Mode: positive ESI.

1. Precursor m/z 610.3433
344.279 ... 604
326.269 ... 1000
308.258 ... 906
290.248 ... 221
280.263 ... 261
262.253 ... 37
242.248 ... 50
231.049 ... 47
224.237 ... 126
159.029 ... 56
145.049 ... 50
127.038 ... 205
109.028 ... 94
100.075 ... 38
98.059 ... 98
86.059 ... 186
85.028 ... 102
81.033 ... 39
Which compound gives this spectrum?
Tentative composition C28H52NO13+. Confidence 0.75. Observed at 9.9 min.
Fragment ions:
344.279 = C19H38NO4+
326.269 = C19H36NO3+
308.258 = C19H34NO2+
290.248 = C19H32NO+
280.263 = C18H34NO+
242.248 = C15H32NO+
231.049 = C9H11O7+
224.237 = C15H30N+
159.029 = C6H7O5+
145.049 = C6H9O4+
127.038 = C6H7O3+
109.028 = C6H5O2+
98.059 = C5H8NO+
86.059 = C4H8NO+
85.028 = C4H5O2+

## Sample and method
Organism: Sorghum bicolor
Instrument: Orbitrap Fusion
Study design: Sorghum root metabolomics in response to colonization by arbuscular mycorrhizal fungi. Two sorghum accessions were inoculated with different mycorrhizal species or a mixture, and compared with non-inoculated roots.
Material: root
Strain: accession PI56
Method: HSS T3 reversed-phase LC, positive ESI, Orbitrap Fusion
Study: Sorghum Root Metabolomics
Tags: Sorghum, root, plant
